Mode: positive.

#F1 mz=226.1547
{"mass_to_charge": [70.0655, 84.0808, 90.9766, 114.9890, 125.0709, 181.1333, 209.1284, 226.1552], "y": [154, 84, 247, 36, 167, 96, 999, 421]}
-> Ion C11H20N3O2+, likely [M+H]+ of C11H19N3O2; structure open. RT = 22 s.
Peak assignments: 70.0655 C4H8N+ (loss of C7H12N2O2); 84.0808 C5H10N+ (loss of C6H10N2O2); 125.0709 C6H9N2O+ (loss of C5H11NO); 181.1333 C10H17N2O+ (loss of CH3NO); 209.1284 C11H17N2O2+ (loss of NH3); 226.1552 C11H20N3O2+ (precursor)
Ranked candidates for C11H19N3O2 [M+H]+: NCCCCC1NC(=O)C2CCCN2C1=O: 0.19; none of these: 0.81

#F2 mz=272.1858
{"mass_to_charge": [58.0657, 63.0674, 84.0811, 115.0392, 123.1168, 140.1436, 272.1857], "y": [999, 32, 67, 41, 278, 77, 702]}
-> The ion is C14H26NO4+. RT = 133 s.
Peak assignments: 58.0657 C3H8N+; 84.0811 C5H10N+ (loss of C9H16O4); 115.0392 C5H7O3+ (loss of C9H19NO); 123.1168 C9H15+ (loss of C5H11NO4); 140.1436 C9H18N+ (loss of C5H8O4); 272.1857 C14H26NO4+ (precursor)

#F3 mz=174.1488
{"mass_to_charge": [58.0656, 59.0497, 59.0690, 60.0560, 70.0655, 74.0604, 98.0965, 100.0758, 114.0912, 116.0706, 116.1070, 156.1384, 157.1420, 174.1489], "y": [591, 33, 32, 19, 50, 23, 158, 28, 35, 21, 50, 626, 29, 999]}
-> The ion is C9H20NO2+. RT = 18 s.
Peak assignments: 58.0656 C3H8N+ (loss of C6H12O2); 59.0497 C3H7O+ (loss of C6H13NO); 70.0655 C4H8N+ (loss of C5H12O2); 98.0965 C6H12N+ (loss of C3H8O2); 100.0758 C5H10NO+ (loss of C4H10O); 114.0912 C6H12NO+ (loss of C3H8O); 116.1070 C6H14NO+ (loss of C3H6O); 156.1384 C9H18NO+ (loss of H2O); 174.1489 C9H20NO2+ (precursor)

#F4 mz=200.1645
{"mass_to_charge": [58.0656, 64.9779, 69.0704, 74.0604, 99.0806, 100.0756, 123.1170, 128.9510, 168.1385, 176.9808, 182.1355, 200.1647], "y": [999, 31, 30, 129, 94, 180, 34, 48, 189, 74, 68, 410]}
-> The ion is C11H22NO2+. RT = 35 s.
Peak assignments: 58.0656 C3H8N+ (loss of C8H14O2); 74.0604 C3H8NO+ (loss of C8H14O); 99.0806 C6H11O+ (loss of C5H11NO); 100.0756 C5H10NO+ (loss of C6H12O); 168.1385 C10H18NO+ (loss of CH4O); 200.1647 C11H22NO2+ (precursor)

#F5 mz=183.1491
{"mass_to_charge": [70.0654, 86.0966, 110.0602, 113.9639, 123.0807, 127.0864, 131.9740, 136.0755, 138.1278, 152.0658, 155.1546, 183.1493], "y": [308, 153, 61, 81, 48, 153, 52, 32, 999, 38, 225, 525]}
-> The ion is C10H19N2O+. RT = 158 s.
Peak assignments: 70.0654 C4H8N+ (loss of C6H11NO); 86.0966 C5H12N+ (loss of C5H7NO); 110.0602 C6H8NO+ (loss of C4H11N); 123.0807 C8H11O+ (loss of C2H8N2); 127.0864 C6H11N2O+ (loss of C4H8); 138.1278 C9H16N+ (loss of CH3NO); 155.1546 C9H19N2+ (loss of CO); 183.1493 C10H19N2O+ (precursor)

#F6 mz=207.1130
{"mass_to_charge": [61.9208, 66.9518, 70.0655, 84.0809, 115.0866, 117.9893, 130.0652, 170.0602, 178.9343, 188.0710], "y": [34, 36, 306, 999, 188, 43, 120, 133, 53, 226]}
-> The ion is C11H15N2O2+. RT = 75 s.
Peak assignments: 70.0655 C4H8N+ (loss of C7H7NO2); 84.0809 C5H10N+ (loss of C6H5NO2); 115.0866 C5H11N2O+ (loss of C6H4O); 130.0652 C9H8N+ (loss of C2H7NO2)
Ranked candidates for C11H11NO2 [M+NH4]+: Indole-3-propionic acid, O=C(O)CCc1c[nH]c2ccccc12: 0.26; none of these: 0.74

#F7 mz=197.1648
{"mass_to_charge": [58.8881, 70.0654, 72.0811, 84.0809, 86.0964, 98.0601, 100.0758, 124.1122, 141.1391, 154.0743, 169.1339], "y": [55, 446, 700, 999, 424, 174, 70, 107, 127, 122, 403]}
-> The ion is C11H21N2O+. RT = 99 s.
Peak assignments: 70.0654 C4H8N+ (loss of C7H13NO); 72.0811 C4H10N+ (loss of C7H11NO); 84.0809 C5H10N+ (loss of C6H11NO); 86.0964 C5H12N+ (loss of C6H9NO); 98.0601 C5H8NO+ (loss of C6H13N); 100.0758 C5H10NO+ (loss of C6H11N); 124.1122 C8H14N+ (loss of C3H7NO); 141.1391 C8H17N2+ (loss of C3H4O); 169.1339 C9H17N2O+ (loss of C2H4)

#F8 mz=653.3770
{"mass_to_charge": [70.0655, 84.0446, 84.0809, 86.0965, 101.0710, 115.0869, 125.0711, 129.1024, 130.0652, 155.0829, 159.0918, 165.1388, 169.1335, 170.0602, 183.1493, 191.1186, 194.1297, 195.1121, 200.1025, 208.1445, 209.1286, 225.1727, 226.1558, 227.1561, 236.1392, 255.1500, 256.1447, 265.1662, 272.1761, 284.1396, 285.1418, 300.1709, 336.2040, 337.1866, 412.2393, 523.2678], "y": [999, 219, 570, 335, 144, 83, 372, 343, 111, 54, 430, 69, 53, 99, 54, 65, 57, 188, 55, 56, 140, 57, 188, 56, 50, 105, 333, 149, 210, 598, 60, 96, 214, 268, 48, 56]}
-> Ion C33H49N8O6+, likely [M+H]+ of C33H48N8O6; structure open. RT = 169 s.
Peak assignments: 70.0655 C4H8N+; 84.0446 C4H6NO+; 84.0809 C5H10N+; 86.0965 C5H12N+; 101.0710 C4H9N2O+; 115.0869 C5H11N2O+; 125.0711 C6H9N2O+; 129.1024 C6H13N2O+; 130.0652 C9H8N+; 159.0918 C10H11N2+; 165.1388 C10H17N2+; 169.1335 C9H17N2O+; 170.0602 C11H8NO+; 183.1493 C10H19N2O+; 191.1186 C11H15N2O+; 194.1297 C10H16N3O+; 195.1121 C10H15N2O2+; 200.1025 C8H14N3O3+; 208.1445 C11H18N3O+; 209.1286 C11H17N2O2+; 226.1558 C11H20N3O2+; 236.1392 C12H18N3O2+; 255.1500 C16H19N2O+; 256.1447 C15H18N3O+; 265.1662 C13H21N4O2+; 272.1761 C16H22N3O+; 284.1396 C16H18N3O2+; 300.1709 C17H22N3O2+; 336.2040 C16H26N5O3+; 337.1866 C16H25N4O4+; 412.2393 C27H30N3O+; 523.2678 C27H35N6O5+ (loss of C6H14N2O)

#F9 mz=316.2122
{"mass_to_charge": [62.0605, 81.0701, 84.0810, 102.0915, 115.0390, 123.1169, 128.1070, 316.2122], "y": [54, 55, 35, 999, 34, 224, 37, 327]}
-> Ion C16H30NO5+, likely [M+H]+ of C16H29NO5; structure open. Likely class: Fatty Acyls. RT = 120 s.
Peak assignments: 62.0605 C2H8NO+; 81.0701 C6H9+; 102.0915 C5H12NO+; 123.1169 C9H15+ (loss of C7H15NO5); 316.2122 C16H30NO5+ (precursor)
Ranked candidates for C16H29NO5 [M+H]+: COC(=O)CCC(=O)OCCN1C(C)(C)CC(O)CC1(C)C: 0.11; CC1(C)CC(OC(=O)CCCC(=O)O)CC(C)(C)N1CCO (in silico): 0.03; COC(=O)CCC(=O)OC1CC(C)(C)N(CCO)C(C)(C)C1 (in silico): 0.03; none of these: 0.83

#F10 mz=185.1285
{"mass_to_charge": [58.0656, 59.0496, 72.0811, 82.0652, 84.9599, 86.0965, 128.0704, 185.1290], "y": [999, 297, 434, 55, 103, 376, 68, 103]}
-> The ion is C9H17N2O2+. RT = 133 s.
Peak assignments: 58.0656 C3H8N+ (loss of C6H9NO2); 59.0496 C3H7O+ (loss of C6H10N2O); 72.0811 C4H10N+ (loss of C5H7NO2); 82.0652 C5H8N+ (loss of C4H9NO2); 86.0965 C5H12N+ (loss of C4H5NO2); 128.0704 C6H10NO2+ (loss of C3H7N); 185.1290 C9H17N2O2+ (precursor)

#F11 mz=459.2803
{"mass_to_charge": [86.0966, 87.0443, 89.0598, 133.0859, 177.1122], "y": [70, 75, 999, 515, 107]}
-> decaethylene glycol, OCCOCCOCCOCCOCCOCCOCCOCCOCCOCCO; C20H42O11, [M+H]+. No standard was run. RT = 167 s.
Peak assignments: 87.0443 C4H7O2+; 89.0598 C4H9O2+ (*CCOCCO); 133.0859 C6H13O3+ (*CCOCCOCCO); 177.1122 C8H17O4+ (*CCOCCOCCOCCO)
Ranked candidates for C20H42O11 [M+H]+: decaethylene glycol, OCCOCCOCCOCCOCCOCCOCCOCCOCCOCCO: 0.90; none of these: 0.10

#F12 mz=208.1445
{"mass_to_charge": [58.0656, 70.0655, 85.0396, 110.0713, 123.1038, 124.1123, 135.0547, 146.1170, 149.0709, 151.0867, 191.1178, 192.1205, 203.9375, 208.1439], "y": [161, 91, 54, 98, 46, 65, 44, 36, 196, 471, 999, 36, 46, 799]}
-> The ion is C11H18N3O+. RT = 19 s.
Peak assignments: 58.0656 C3H8N+ (loss of C8H10N2O); 70.0655 C4H8N+ (loss of C7H10N2O); 85.0396 C3H5N2O+ (loss of C8H13N); 110.0713 C5H8N3+ (loss of C6H10O); 124.1123 C8H14N+ (loss of C3H4N2O); 135.0547 C7H7N2O+ (loss of C4H11N); 149.0709 C8H9N2O+ (loss of C3H9N); 151.0867 C8H11N2O+ (loss of C3H7N); 191.1178 C11H15N2O+ (loss of NH3); 208.1439 C11H18N3O+ (precursor)

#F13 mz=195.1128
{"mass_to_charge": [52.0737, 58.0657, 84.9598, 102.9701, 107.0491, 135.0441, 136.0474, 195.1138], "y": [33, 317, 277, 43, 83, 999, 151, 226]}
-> The ion is C10H15N2O2+. RT = 26 s.
Peak assignments: 58.0657 C3H8N+ (loss of C7H7NO2); 107.0491 C7H7O+ (loss of C3H8N2O); 135.0441 C8H7O2+ (loss of C2H8N2); 195.1138 C10H15N2O2+ (precursor)
Ranked candidates for C10H14N2O2 [M+H]+: 4-[(2-aminoethylamino)methyl]benzoic acid, NCCNCc1ccc(C(=O)O)cc1: 0.10; 2-aminoethyl 4-(aminomethyl)benzoate, NCCOC(=O)c1ccc(CN)cc1: 0.05; none of these: 0.85

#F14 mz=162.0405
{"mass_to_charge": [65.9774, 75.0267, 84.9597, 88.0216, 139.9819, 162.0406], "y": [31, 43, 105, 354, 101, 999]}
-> The ion is C6H12NS2+. RT = 131 s.
Peak assignments: 75.0267 C3H7S+ (loss of C3H5NS); 88.0216 C3H6NS+ (loss of C3H6S); 162.0406 C6H12NS2+ (precursor)

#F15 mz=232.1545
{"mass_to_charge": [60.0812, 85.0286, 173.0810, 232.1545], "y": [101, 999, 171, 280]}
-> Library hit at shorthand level: CAR 4:0 | C11H22NO4 | [M]+. RT = 35 s.
Peak assignments: 60.0812 C3H10N+ (loss of C8H12O4); 85.0286 C4H5O2+ (loss of C7H17NO2); 173.0810 C8H13O4+ (loss of C3H9N); 232.1545 C11H22NO4+ (precursor)

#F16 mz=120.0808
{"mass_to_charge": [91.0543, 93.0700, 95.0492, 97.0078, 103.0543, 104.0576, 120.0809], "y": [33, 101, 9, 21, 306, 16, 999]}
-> The ion is C8H10N+. RT = 143 s.
Peak assignments: 91.0543 C7H7+ (loss of CH3N); 93.0700 C7H9+ (loss of HCN); 103.0543 C8H7+ (loss of NH3); 120.0809 C8H10N+ (precursor)

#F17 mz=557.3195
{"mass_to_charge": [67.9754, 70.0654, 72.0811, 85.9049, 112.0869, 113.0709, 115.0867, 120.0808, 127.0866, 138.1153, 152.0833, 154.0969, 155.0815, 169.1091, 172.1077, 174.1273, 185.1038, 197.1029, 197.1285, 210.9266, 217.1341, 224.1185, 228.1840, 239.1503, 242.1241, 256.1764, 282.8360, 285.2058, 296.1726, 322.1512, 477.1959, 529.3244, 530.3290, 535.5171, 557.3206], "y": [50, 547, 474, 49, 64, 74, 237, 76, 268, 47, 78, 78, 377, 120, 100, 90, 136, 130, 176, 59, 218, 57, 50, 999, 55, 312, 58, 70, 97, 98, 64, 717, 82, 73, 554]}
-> Ion C27H41N8O5+, likely [M+H]+ of C27H40N8O5; structure open. RT = 163 s.
Peak assignments: 70.0654 C4H8N+; 72.0811 C4H10N+; 112.0869 C5H10N3+; 113.0709 C5H9N2O+; 115.0867 C5H11N2O+; 120.0808 C8H10N+; 127.0866 C6H11N2O+; 154.0969 C7H12N3O+; 155.0815 C7H11N2O2+; 169.1091 C7H13N4O+; 172.1077 C7H14N3O2+; 174.1273 C12H16N+; 185.1038 C7H13N4O2+; 197.1029 C8H13N4O2+; 197.1285 C10H17N2O2+; 217.1341 C13H17N2O+; 224.1185 C14H14N3+; 239.1503 C11H19N4O2+; 242.1241 C9H16N5O3+; 256.1764 C11H22N5O2+; 285.2058 C16H29O4+; 296.1726 C13H22N5O3+; 322.1512 C14H20N5O4+; 529.3244 C26H41N8O4+ (loss of CO); 557.3206 C27H41N8O5+ (precursor)

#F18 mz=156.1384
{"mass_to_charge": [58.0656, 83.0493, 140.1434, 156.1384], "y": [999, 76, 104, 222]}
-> The ion is C9H18NO+. Possibly formed in the source. RT = 17 s.
Peak assignments: 58.0656 C3H8N+ (loss of C6H10O); 83.0493 C5H7O+ (loss of C4H11N); 156.1384 C9H18NO+ (precursor)

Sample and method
Source: Pseudomonas psychrophila
Acquired on: Q Exactive
Preparation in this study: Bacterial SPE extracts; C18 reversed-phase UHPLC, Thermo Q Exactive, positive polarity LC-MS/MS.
Sample metadata: method: C18 RP, positive, Q Exactive
Data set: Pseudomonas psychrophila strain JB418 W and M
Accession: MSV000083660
